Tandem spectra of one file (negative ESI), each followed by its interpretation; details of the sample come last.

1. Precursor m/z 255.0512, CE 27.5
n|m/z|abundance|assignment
1|123.045|1.000|C7H7O2- (C4H4O5 lost)
2|255.051|0.605|C11H11O7- precursor
3|165.056|0.250|C9H9O3- (C2H2O4 lost)
4|149.061|0.241|C9H9O2- (C2H2O5 lost)
5|87.009|0.229|C3H3O3- (C8H8O4 lost)
6|195.030|0.208|C9H7O5- (C2H4O2 lost)
7|193.051|0.147|C10H9O4- (CH2O3 lost)
8|211.010|0.147|
9|185.031|0.106|
10|72.993|0.055|C2HO3- (C9H10O4 lost)
11|111.009|0.049|C5H3O3- (C6H8O4 lost)
12|150.033|0.040|
13|122.037|0.036|
14|78.959|0.034|
15|169.000|0.032|
Call: Composition C11H11O7-; not identified further. Class: Phenylpropanoic acids.

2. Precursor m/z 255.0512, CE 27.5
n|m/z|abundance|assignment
1|123.045|1.000|C7H7O2- (C4H4O5 lost)
2|255.051|0.495|C11H11O7- precursor
3|149.061|0.229|C9H9O2- (C2H2O5 lost)
4|87.009|0.191|C3H3O3- (C8H8O4 lost)
5|195.030|0.184|C9H7O5- (C2H4O2 lost)
6|165.056|0.134|C9H9O3- (C2H2O4 lost)
7|193.051|0.132|C10H9O4- (CH2O3 lost)
8|150.032|0.047|
9|122.038|0.032|
Call: Composition C11H11O7-; not identified further. Class: Phenylpropanoic acids.

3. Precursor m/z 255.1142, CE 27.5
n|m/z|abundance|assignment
1|255.114|1.000|C15H15N2O2- precursor
2|240.091|0.136|C14H12N2O2-•
3|212.108|0.089|C14H14NO- (HNCO lost)
4|134.061|0.066|C8H8NO- (C7H7NO lost)
5|239.083|0.065|C14H11N2O2- (CH4 lost)
6|226.075|0.051|C13H10N2O2-•
7|159.057|0.040|C9H7N2O- (C6H8O lost)
8|182.061|0.032|C12H8NO- (C3H7NO lost)
9|196.077|0.024|C13H10NO- (C2H5NO lost)
10|219.103|0.024|
11|225.067|0.020|C13H9N2O2- (C2H6 lost)
12|95.050|0.018|C6H7O- (C9H8N2O lost)
13|120.046|0.016|C7H6NO- (C8H9NO lost)
14|237.114|0.016|
15|145.054|0.015|C9H7NO-•
16|160.064|0.015|C9H8N2O-•
17|197.085|0.015|C13H11NO-•
18|122.061|0.013|C7H8NO- (C8H7NO lost)
19|132.046|0.008|C8H6NO- (C7H9NO lost)
20|85.029|0.006|C4H5O2- (C11H10N2 lost)
21|146.061|0.006|C9H8NO- (C6H7NO lost)
22|108.046|0.005|
23|125.098|0.005|
Call: Ion C15H15N2O2-, likely [M-H]- of C15H16N2O2; structure open.

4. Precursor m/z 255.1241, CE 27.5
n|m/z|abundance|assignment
1|211.134|1.000|C12H19O3- (CO2 lost)
2|193.124|0.686|C12H17O2- (CH2O3 lost)
3|83.014|0.507|C4H3O2- (C9H16O3 lost)
4|171.103|0.353|C9H15O3- (C4H4O2 lost)
5|255.124|0.316|C13H19O5- precursor
6|83.050|0.088|C5H7O- (C8H12O4 lost)
7|183.139|0.068|C11H19O2- (C2O3 lost)
8|125.097|0.043|C8H13O- (C5H6O4 lost)
9|167.144|0.038|
10|59.014|0.036|
11|69.035|0.034|
12|109.066|0.034|
13|175.113|0.034|
Call: Composition C13H19O5-; not identified further.

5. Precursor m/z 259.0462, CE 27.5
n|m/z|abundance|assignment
1|155.035|1.000|C7H7O4- (C3H4O4 lost)
2|111.045|0.959|C6H7O2- (C4H4O6 lost)
3|83.050|0.513|C5H7O- (C5H4O7 lost)
4|99.009|0.460|C4H3O3- (C6H8O5 lost)
5|198.993|0.297|
6|159.030|0.163|C6H7O5- (C4H4O3 lost)
7|83.014|0.158|C4H3O2- (C6H8O6 lost)
8|97.030|0.156|C5H5O2- (C5H6O6 lost)
9|259.046|0.134|C10H11O8- precursor
10|71.014|0.110|C3H3O2- (C7H8O6 lost)
11|93.035|0.098|C6H5O- (C4H6O7 lost)
12|101.025|0.098|C4H5O3- (C6H6O5 lost)
13|173.013|0.097|
14|88.040|0.069|
15|59.014|0.065|C2H3O2-
16|85.030|0.061|C4H5O2- (C6H6O6 lost)
17|81.035|0.053|C5H5O- (C5H6O7 lost)
18|69.035|0.052|C4H5O- (C6H6O7 lost)
19|215.056|0.050|C9H11O6- (CO2 lost)
20|96.970|0.042|
21|78.959|0.036|
22|109.030|0.034|
23|130.088|0.031|
Call: Ion C10H11O8-, likely [M-H]- of C10H12O8; structure open.

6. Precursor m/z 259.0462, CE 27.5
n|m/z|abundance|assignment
1|155.035|1.000|C7H7O4- (C3H4O4 lost)
2|111.045|0.981|C6H7O2- (C4H4O6 lost)
3|83.050|0.503|C5H7O- (C5H4O7 lost)
4|99.009|0.442|C4H3O3- (C6H8O5 lost)
5|198.993|0.197|
6|259.046|0.166|C10H11O8- precursor
7|97.030|0.152|C5H5O2- (C5H6O6 lost)
8|83.014|0.129|C4H3O2- (C6H8O6 lost)
9|71.014|0.124|C3H3O2- (C7H8O6 lost)
10|159.030|0.123|C6H7O5- (C4H4O3 lost)
11|93.035|0.113|C6H5O- (C4H6O7 lost)
12|88.041|0.091|
13|173.013|0.071|
14|101.025|0.063|C4H5O3- (C6H6O5 lost)
15|215.056|0.062|C9H11O6- (CO2 lost)
16|81.035|0.057|C5H5O- (C5H6O7 lost)
17|59.014|0.045|C2H3O2-
18|123.046|0.044|C7H7O2- (C3H4O6 lost)
19|69.035|0.043|C4H5O- (C6H6O7 lost)
20|85.030|0.042|C4H5O2- (C6H6O6 lost)
21|109.030|0.039|
22|96.970|0.038|
23|78.959|0.031|
Call: Ion C10H11O8-, likely [M-H]- of C10H12O8; structure open.

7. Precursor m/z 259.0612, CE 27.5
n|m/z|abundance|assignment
1|259.061|1.000|C14H11O5- precursor
2|93.035|0.897|C6H5O- (C8H6O4 lost)
3|153.020|0.887|C7H5O4- (C7H6O lost)
4|109.030|0.531|C6H5O2- (C8H6O3 lost)
5|135.009|0.301|
6|121.030|0.174|C7H5O2- (C7H6O3 lost)
7|241.051|0.126|C14H9O4- (H2O lost)
8|165.020|0.080|C8H5O4- (C6H6O lost)
9|91.019|0.052|
10|65.040|0.040|C5H5- (C9H6O5 lost)
Call: Ion C14H11O5-, likely [M-H]- of C14H12O5; structure open. Class: Benzene and substituted derivatives.

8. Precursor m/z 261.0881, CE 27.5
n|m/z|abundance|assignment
1|74.025|1.000|C2H4NO2- (C11H9NO2 lost)
2|116.036|0.539|C4H6NO3- (C9H7NO lost)
3|132.046|0.317|C8H6NO- (C5H7NO3 lost)
4|98.025|0.236|C4H4NO2- (C9H9NO2 lost)
5|261.088|0.228|C13H13N2O4- precursor
6|201.067|0.116|C11H9N2O2- (C2H4O2 lost)
7|70.030|0.087|C3H4NO- (C10H9NO3 lost)
8|144.046|0.064|C9H6NO- (C4H7NO3 lost)
9|59.014|0.063|C2H3O2-
10|128.036|0.063|C5H6NO3- (C8H7NO lost)
11|72.046|0.044|C3H6NO- (C10H7NO3 lost)
12|129.056|0.032|
Call: Composition C13H13N2O4-; not identified further.

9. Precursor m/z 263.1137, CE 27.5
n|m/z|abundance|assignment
1|131.072|1.000|C6H11O3- (C5H8O4 lost)
2|263.114|0.522|C11H19O7- precursor
3|59.014|0.222|C2H3O2-
4|85.066|0.219|C5H9O- (C6H10O6 lost)
5|71.014|0.123|C3H3O2- (C8H16O5 lost)
6|89.025|0.105|C3H5O3- (C8H14O4 lost)
7|136.077|0.034|
8|82.030|0.032|
Call: Ion C11H19O7-, likely [M-H]- of C11H20O7; structure open.

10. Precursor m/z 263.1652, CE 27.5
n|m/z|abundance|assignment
1|263.165|1.000|C16H23O3- precursor
2|165.129|0.408|C11H17O- (C5H6O2 lost)
3|59.014|0.280|C2H3O2-
4|219.176|0.135|C15H23O- (CO2 lost)
5|191.144|0.132|C13H19O- (C3H4O2 lost)
6|163.113|0.075|C11H15O- (C5H8O2 lost)
7|148.090|0.046|C10H12O-•
8|245.155|0.042|C16H21O2- (H2O lost)
9|189.129|0.037|C13H17O- (C3H6O2 lost)
10|69.082|0.035|
11|149.097|0.018|C10H13O- (C6H10O2 lost)
12|151.113|0.016|
13|183.045|0.013|
Call: Composition C16H23O3-; not identified further. Class: Fatty Acyls.

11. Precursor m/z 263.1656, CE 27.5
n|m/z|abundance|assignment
1|263.165|1.000|C16H23O3- precursor
2|97.066|0.310|C6H9O- (C10H14O2 lost)
3|121.103|0.151|C9H13- (C7H10O3 lost)
4|157.087|0.101|C8H13O3- (C8H10 lost)
5|59.014|0.077|C2H3O2-
6|95.050|0.071|C6H7O- (C10H16O2 lost)
7|219.176|0.067|C15H23O- (CO2 lost)
8|147.082|0.047|C10H11O- (C6H12O2 lost)
9|57.035|0.030|C3H5O-
10|245.153|0.027|
11|111.082|0.024|C7H11O- (C9H12O2 lost)
12|186.195|0.024|
13|165.129|0.022|C11H17O- (C5H6O2 lost)
14|181.087|0.022|C10H13O3- (C6H10 lost)
15|76.057|0.021|
16|197.206|0.019|
Call: Composition C16H23O3-; not identified further. Class: Fatty Acyls.

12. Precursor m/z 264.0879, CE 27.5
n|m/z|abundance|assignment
1|136.077|1.000|C8H10NO- (C5H4O4 lost)
2|82.030|0.912|C4H4NO- (C9H10O4 lost)
3|119.050|0.887|C8H7O- (C5H7NO4 lost)
4|264.088|0.844|C13H14NO5- precursor
5|98.025|0.655|C4H4NO2- (C9H10O3 lost)
6|72.046|0.293|C3H6NO- (C10H8O4 lost)
7|220.098|0.264|C12H14NO3- (CO2 lost)
8|202.088|0.242|C12H12NO2- (CH2O3 lost)
9|100.041|0.213|C4H6NO2- (C9H8O3 lost)
10|246.077|0.144|C13H12NO4- (H2O lost)
11|218.083|0.089|C12H12NO3- (CH2O2 lost)
12|107.050|0.077|C7H7O- (C6H7NO4 lost)
13|132.075|0.066|
14|131.071|0.048|
Call: Composition C13H14NO5-; not identified further.

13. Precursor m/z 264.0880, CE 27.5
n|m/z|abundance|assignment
1|146.046|1.000|C5H8NO4- (C8H6O lost)
2|102.056|0.640|C4H8NO2- (C9H6O3 lost)
3|128.036|0.540|C5H6NO3- (C8H8O2 lost)
4|264.088|0.151|C13H14NO5- precursor
5|91.055|0.048|C7H7- (C6H7NO5 lost)
6|135.045|0.033|
Call: Composition C13H14NO5-; not identified further. Class: Carboxylic acids and derivatives.

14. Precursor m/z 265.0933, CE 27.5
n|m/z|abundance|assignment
1|265.093|1.000|C10H17O8- precursor
2|59.014|0.584|C2H3O2-
3|103.040|0.313|C4H7O3- (C6H10O5 lost)
4|89.025|0.276|C3H5O3- (C7H12O5 lost)
5|71.014|0.252|C3H3O2- (C7H14O6 lost)
6|85.030|0.243|C4H5O2- (C6H12O6 lost)
7|101.025|0.156|C4H5O3- (C6H12O5 lost)
8|113.025|0.093|C5H5O3- (C5H12O5 lost)
9|119.035|0.088|C4H7O4- (C6H10O4 lost)
10|57.035|0.029|C3H5O-
11|73.030|0.019|
12|95.014|0.019|
13|83.014|0.018|
14|145.051|0.018|
Call: Ion C10H17O8-, likely [M-H]- of C10H18O8; structure open. Class: Organooxygen compounds.
Possible structures for C10H18O8 [M-H]- (probability): CC(C)(OC1OC(CO)C(O)C(O)C1O)C(=O)O (0.23); other (0.77)

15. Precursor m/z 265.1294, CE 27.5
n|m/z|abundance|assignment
1|59.014|1.000|C2H3O2-
2|101.025|0.713|C4H5O3- (C7H16O4 lost)
3|71.014|0.708|C3H3O2- (C8H18O5 lost)
4|85.030|0.374|C4H5O2- (C7H16O5 lost)
5|161.046|0.358|C6H9O5- (C5H12O2 lost)
6|113.025|0.338|C5H5O3- (C6H16O4 lost)
7|73.030|0.317|C3H5O2- (C8H16O5 lost)
8|265.129|0.169|C11H21O7- precursor
9|83.014|0.139|C4H3O2- (C7H18O5 lost)
10|159.030|0.097|
11|99.009|0.096|C4H3O3- (C7H18O4 lost)
12|89.024|0.091|C3H5O3- (C8H16O4 lost)
13|55.019|0.089|C3H3O-
14|57.035|0.067|C3H5O-
15|95.014|0.059|C5H3O2- (C6H18O5 lost)
16|87.009|0.042|C3H3O3- (C8H18O4 lost)
17|119.035|0.041|C4H7O4- (C7H14O3 lost)
18|223.083|0.036|
19|143.035|0.032|
20|103.077|0.031|
Call: Ion C11H21O7-, likely [M-H]- of C11H22O7; structure open. Class: Fatty Acyls.

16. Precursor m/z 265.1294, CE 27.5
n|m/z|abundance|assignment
1|59.014|1.000|C2H3O2-
2|71.014|0.633|C3H3O2- (C8H18O5 lost)
3|101.025|0.583|C4H5O3- (C7H16O4 lost)
4|85.030|0.315|C4H5O2- (C7H16O5 lost)
5|161.046|0.282|C6H9O5- (C5H12O2 lost)
6|73.030|0.260|C3H5O2- (C8H16O5 lost)
7|113.025|0.260|C5H5O3- (C6H16O4 lost)
8|265.129|0.145|C11H21O7- precursor
9|83.014|0.125|C4H3O2- (C7H18O5 lost)
10|89.024|0.112|C3H5O3- (C8H16O4 lost)
11|134.047|0.089|
12|99.009|0.086|C4H3O3- (C7H18O4 lost)
13|55.019|0.072|C3H3O-
14|159.030|0.068|
15|223.083|0.060|C8H15O7- (C3H6 lost)
16|95.014|0.054|C5H3O2- (C6H18O5 lost)
17|57.035|0.036|
18|87.009|0.034|
19|103.077|0.033|
20|119.035|0.033|
21|143.035|0.032|
Call: Ion C11H21O7-, likely [M-H]- of C11H22O7; structure open. Class: Fatty Acyls.

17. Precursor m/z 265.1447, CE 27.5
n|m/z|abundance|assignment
1|265.145|1.000|C15H21O4- precursor
2|223.134|0.741|C13H19O3- (C2H2O lost)
3|237.150|0.659|C14H21O3- (CO lost)
4|98.037|0.157|
5|59.014|0.126|C2H3O2-
6|57.035|0.125|C3H5O-
7|84.022|0.094|
8|219.139|0.086|C14H19O2- (CH2O2 lost)
9|83.050|0.072|C5H7O- (C10H14O3 lost)
10|135.082|0.072|C9H11O- (C6H10O3 lost)
11|109.066|0.064|C7H9O- (C8H12O3 lost)
12|195.139|0.057|C12H19O2- (C3H2O2 lost)
13|205.123|0.051|C13H17O2- (C2H4O2 lost)
14|137.097|0.050|C9H13O- (C6H8O3 lost)
15|193.123|0.048|C12H17O2- (C3H4O2 lost)
16|121.067|0.047|C8H9O- (C7H12O3 lost)
17|108.022|0.040|
18|247.134|0.040|C15H19O3- (H2O lost)
19|139.077|0.039|C8H11O2- (C7H10O2 lost)
20|235.134|0.037|C14H19O3- (CH2O lost)
21|96.960|0.035|
22|97.030|0.035|C5H5O2- (C10H16O2 lost)
23|97.066|0.034|C6H9O- (C9H12O3 lost)
24|224.138|0.034|
25|123.082|0.033|C8H11O- (C7H10O3 lost)
26|85.030|0.032|C4H5O2- (C11H16O2 lost)
27|238.153|0.032|
28|153.092|0.031|C9H13O2- (C6H8O2 lost)
29|177.128|0.029|
30|203.108|0.027|
31|209.119|0.027|
32|149.097|0.025|
33|96.022|0.024|
Call: Composition C15H21O4-; not identified further.

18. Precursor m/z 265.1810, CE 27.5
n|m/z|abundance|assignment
1|265.181|1.000|C16H25O3- precursor
2|207.139|0.824|C13H19O2- (C3H6O lost)
3|247.171|0.552|C16H23O2- (H2O lost)
4|59.014|0.166|C2H3O2-
5|203.181|0.109|C15H23- (CH2O3 lost)
6|71.050|0.108|C4H7O- (C12H18O2 lost)
7|163.149|0.073|C12H19- (C4H6O3 lost)
8|96.960|0.072|
9|83.050|0.033|C5H7O- (C11H18O2 lost)
10|248.174|0.026|
Call: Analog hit: FA 20:4;O | [M-H]- | delta -54.0470 | -C4H6. Ion C16H25O3-, neutral C16H26O3. The scaffold is a hypothesis.

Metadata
Source given for the study: Aconitum carmichaelii
Acquired on: Q Exactive
Project: Reference metabolome of Aconitum carmichaelii, several tissues, redundant spectra removed
